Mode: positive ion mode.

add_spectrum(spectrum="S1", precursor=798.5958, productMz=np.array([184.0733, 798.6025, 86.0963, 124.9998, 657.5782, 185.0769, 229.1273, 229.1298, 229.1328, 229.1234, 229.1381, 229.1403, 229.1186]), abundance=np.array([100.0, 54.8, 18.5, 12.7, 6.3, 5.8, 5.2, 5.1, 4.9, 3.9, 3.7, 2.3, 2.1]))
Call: Unassigned. Energy setting: 30.

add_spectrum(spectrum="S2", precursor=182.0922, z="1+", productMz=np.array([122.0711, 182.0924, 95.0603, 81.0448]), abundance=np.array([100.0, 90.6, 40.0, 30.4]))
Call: Ion C8H12N3O2+, likely [M+H]+ of C8H11N3O2; structure open. Energy setting: 30.
Ranked candidates for C8H11N3O2 [M+H]+: 14% methyl 3-amino-5,6-dimethylpyrazine-2-carboxylate, COC(=O)c1nc(C)c(C)nc1N | 9% COC(=O)C1Cc2nc[nH]c2CN1 | 77% not listed
Peaks: 182.0924 precursor | 122.0711 C6H8N3+ | 95.0603 C5H7N2+ | 81.0448 C4H5N2+

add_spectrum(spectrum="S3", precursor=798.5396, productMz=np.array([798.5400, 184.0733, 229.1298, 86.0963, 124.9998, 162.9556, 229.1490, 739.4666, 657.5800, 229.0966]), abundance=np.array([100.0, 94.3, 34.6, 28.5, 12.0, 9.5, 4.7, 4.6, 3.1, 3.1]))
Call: Not annotated. Energy setting: 30.

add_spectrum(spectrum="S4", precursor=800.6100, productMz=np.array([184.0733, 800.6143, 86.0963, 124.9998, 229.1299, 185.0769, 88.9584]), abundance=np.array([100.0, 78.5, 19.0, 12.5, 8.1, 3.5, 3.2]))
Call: No annotation. Energy setting: 30.

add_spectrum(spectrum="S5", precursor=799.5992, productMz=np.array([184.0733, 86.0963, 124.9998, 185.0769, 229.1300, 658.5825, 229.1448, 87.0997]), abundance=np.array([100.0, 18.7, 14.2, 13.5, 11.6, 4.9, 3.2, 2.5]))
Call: No confident match or formula. Energy setting: 30.

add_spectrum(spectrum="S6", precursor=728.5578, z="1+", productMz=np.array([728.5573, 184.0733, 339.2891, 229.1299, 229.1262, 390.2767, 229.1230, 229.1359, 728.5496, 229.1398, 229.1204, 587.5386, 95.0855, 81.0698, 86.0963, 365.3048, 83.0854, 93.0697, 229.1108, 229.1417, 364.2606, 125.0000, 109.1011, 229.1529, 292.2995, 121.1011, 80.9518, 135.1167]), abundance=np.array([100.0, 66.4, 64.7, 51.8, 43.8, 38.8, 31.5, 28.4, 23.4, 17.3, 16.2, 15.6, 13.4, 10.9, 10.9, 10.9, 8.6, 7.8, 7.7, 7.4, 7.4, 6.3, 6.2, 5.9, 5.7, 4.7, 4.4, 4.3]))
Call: Composition C41H79NO7P+; not identified further. Class: Glycerophospholipids. Energy setting: 30.
Peaks: 728.5573 precursor | 728.5496 precursor | 587.5386 C39H71O3+ | 390.2767 C20H41NO4P+ | 365.3048 C23H41O3+ | 364.2606 C18H39NO4P+ | 339.2891 C21H39O3+ | 292.2995 C20H38N+ | 184.0733 C5H15NO4P+ | 135.1167 C10H15+ | 125.0000 C2H6O4P+ | 121.1011 C9H13+ | 109.1011 C8H13+ | 95.0855 C7H11+ | 93.0697 C7H9+ | 86.0963 C5H12N+ | 83.0854 C6H11+ | 81.0698 C6H9+

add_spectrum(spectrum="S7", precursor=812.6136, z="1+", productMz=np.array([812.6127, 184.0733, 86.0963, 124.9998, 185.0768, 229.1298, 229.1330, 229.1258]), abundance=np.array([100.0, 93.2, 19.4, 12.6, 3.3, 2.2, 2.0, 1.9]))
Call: phosphatidylcholine; PC 38:3; C46H86NO8P; [M+H]+. Energy setting: 30.
Peaks: 812.6127 precursor | 184.0733 C5H15NO4P+ | 124.9998 C2H6O4P+ | 86.0963 C5H12N+

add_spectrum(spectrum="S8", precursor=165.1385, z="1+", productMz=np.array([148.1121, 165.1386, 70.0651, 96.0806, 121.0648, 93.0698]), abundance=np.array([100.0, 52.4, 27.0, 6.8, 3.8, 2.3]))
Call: Ion C10H17N2+, likely [M+H]+ of C10H16N2; structure open. Energy setting: 30.
Peaks: 165.1386 precursor | 148.1121 C10H14N+ | 96.0806 C6H10N+ | 70.0651 C4H8N+

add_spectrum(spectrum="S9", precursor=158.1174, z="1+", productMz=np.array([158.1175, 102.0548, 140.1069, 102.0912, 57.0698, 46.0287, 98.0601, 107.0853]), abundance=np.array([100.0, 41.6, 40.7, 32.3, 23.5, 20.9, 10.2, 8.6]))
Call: Ion C8H16NO2+, likely [M+H]+ of C8H15NO2; structure open. Energy setting: 30.
Peaks: 158.1175 precursor | 140.1069 C8H14NO+ | 102.0912 C5H12NO+ | 102.0548 C4H8NO2+ | 98.0601 C5H8NO+ | 57.0698 C4H9+ | 46.0287 CH4NO+

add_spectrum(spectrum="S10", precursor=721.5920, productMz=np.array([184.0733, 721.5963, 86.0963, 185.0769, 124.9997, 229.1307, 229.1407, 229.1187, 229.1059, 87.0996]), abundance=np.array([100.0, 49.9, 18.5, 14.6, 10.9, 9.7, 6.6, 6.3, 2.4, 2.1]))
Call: No annotation. Energy setting: 30.

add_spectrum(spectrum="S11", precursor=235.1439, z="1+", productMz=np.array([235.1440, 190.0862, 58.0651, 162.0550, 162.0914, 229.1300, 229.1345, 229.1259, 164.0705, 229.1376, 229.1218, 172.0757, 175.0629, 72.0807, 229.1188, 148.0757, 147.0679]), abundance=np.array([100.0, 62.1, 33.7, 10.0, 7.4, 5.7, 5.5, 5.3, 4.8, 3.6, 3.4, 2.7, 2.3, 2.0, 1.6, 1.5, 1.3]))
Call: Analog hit: Bufotenine | CN(C)CCc1c[nH]c2ccc(O)cc12 | [M+H]+ | delta +30.0106 | +CH2O. Formula C13H18N2O2, [M+H]+. The formula is firmer than the structure. Energy setting: 30.
Peaks: 235.1440 precursor | 190.0862 C11H12NO2+ | 172.0757 C11H10NO+ | 164.0705 C9H10NO2+ | 162.0914 C10H12NO+ | 162.0550 C9H8NO2+ | 148.0757 C9H10NO+ | 72.0807 C4H10N+ | 58.0651 C3H8N+

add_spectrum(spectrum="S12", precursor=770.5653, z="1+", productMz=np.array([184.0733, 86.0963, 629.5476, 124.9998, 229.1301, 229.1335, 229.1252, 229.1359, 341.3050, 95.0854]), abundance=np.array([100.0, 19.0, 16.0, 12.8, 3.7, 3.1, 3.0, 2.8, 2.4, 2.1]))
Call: Composition C43H81NO8P+; not identified further. Class: Glycerophospholipids. Energy setting: 30.
Peaks: 184.0733 C5H15NO4P+ | 124.9998 C2H6O4P+ | 86.0963 C5H12N+

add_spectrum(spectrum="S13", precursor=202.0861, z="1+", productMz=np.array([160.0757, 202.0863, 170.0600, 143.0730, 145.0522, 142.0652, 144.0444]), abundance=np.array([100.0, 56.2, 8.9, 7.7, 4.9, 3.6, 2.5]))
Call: Composition C12H12NO2+; not identified further. Class: Indoles and derivatives. Energy setting: 30.
Peaks: 202.0863 precursor | 170.0600 C11H8NO+ | 160.0757 C10H10NO+

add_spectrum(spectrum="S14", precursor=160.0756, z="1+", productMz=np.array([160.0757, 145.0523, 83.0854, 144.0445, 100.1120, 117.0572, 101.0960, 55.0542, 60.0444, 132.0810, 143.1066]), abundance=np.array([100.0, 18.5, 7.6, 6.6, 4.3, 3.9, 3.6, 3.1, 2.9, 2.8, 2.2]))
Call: Ion C10H10NO+, likely [M+H]+ of C10H9NO; structure open. Class: Quinolines and derivatives. Energy setting: 30.
Ranked candidates for C10H9NO [M+H]+: 31% 6-methoxyquinoline, COc1ccc2ncccc2c1 | 10% 1-(7aH-indol-5-yl)ethanone, CC(=O)C1=CC2=CC=NC2C=C1 | 6% 7-ethylindol-2-one, CCc1cccc2c1=NC(=O)C=2 | 53% not listed
Peaks: 160.0757 precursor | 145.0523 C9H7NO+• | 144.0445 C9H6NO+ | 132.0810 C9H10N+ | 117.0572 C8H7N+• | 60.0444 C2H6NO+ | 55.0542 C4H7+

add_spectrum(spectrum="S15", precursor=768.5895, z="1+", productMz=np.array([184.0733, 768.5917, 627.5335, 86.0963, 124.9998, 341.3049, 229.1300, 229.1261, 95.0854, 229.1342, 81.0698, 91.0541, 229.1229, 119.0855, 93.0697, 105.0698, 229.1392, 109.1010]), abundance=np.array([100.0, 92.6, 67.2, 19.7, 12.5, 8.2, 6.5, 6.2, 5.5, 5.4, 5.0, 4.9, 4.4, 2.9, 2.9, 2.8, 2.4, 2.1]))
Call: Level 3: PC O-36:4 | C44H82NO7P | [M+H]+. Energy setting: 30.
Peaks: 768.5917 precursor | 627.5335 C41H71O4+ | 341.3049 C21H41O3+ | 184.0733 C5H15NO4P+ | 124.9998 C2H6O4P+ | 95.0854 C7H11+ | 91.0541 C7H7+ | 86.0963 C5H12N+ | 81.0698 C6H9+

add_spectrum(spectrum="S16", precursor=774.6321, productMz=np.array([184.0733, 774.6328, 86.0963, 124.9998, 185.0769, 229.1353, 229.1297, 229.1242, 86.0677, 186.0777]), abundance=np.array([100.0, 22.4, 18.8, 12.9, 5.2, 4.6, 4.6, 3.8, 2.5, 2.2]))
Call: Unknown. Energy setting: 30.

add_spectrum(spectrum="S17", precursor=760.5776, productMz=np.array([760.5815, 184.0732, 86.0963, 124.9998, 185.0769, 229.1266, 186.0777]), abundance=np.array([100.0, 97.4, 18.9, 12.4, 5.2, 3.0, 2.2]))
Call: Not annotated. Energy setting: 30.

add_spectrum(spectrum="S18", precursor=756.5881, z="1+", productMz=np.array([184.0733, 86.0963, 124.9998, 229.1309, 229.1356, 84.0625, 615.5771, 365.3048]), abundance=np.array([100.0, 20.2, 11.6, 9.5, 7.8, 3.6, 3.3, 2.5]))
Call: Composition C43H83NO7P+; not identified further. Class: Glycerophospholipids. Energy setting: 30.
Peaks: 184.0733 C5H15NO4P+ | 124.9998 C2H6O4P+ | 86.0963 C5H12N+

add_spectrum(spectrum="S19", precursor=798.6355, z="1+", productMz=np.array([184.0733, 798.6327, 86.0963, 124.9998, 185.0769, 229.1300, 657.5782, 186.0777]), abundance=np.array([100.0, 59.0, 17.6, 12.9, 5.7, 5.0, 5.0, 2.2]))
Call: [M+H]+ of PC O-38:3, C46H88NO7P (rule-based lipid annotation). Only the total of carbons and double bonds is known. Energy setting: 30.
Peaks: 798.6327 precursor | 184.0733 C5H15NO4P+ | 124.9998 C2H6O4P+ | 86.0963 C5H12N+

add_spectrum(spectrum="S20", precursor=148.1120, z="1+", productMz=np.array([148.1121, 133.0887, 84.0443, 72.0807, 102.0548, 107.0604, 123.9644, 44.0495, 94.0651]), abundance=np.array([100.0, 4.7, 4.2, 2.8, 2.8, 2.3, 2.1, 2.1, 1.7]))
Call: Composition C10H14N+; not identified further. Energy setting: 30.
Ranked candidates: 30% Ephedrine, CNC(C)C(O)c1ccccc1 as [M+H-H2O]+ | 8% 7-ethenyl-N-methylcyclohepta-1,3,6-trien-1-amine, C=CC1=CCC=CC=C1NC as [M+H]+ | 4% 4,4-dimethyl-5-methylidenecyclohepta-2,6-dien-1-imine, C=C1C=CC(=N)C=CC1(C)C as [M+H]+ | 58% not listed
Peaks: 148.1121 precursor | 94.0651 C6H8N+ | 72.0807 C4H10N+ | 44.0495 C2H6N+

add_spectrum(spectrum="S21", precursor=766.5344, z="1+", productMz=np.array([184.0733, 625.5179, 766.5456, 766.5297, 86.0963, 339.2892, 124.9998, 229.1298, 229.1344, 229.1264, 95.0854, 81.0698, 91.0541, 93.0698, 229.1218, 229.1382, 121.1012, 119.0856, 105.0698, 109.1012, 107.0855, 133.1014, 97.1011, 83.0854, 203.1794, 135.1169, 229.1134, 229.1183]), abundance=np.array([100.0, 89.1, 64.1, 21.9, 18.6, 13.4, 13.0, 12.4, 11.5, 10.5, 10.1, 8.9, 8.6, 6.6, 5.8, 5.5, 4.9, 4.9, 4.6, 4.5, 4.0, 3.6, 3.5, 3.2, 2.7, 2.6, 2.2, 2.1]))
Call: Composition C41H78NNaO8P+; not identified further. Class: Glycerophospholipids. Another ion of the same compound would help confirm this. Energy setting: 30.
Peaks: 766.5297 precursor | 339.2892 C21H39O3+ | 121.1012 C9H13+ | 119.0856 C9H11+ | 109.1012 C8H13+ | 107.0855 C8H11+ | 105.0698 C8H9+ | 95.0854 C7H11+ | 93.0698 C7H9+ | 91.0541 C7H7+ | 86.0963 C5H12N+ | 81.0698 C6H9+

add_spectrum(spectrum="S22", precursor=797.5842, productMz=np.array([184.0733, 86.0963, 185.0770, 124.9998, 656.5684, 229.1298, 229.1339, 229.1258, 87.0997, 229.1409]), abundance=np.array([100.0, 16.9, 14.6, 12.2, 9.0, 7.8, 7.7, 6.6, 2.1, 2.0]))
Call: No confident match or formula. Energy setting: 30.
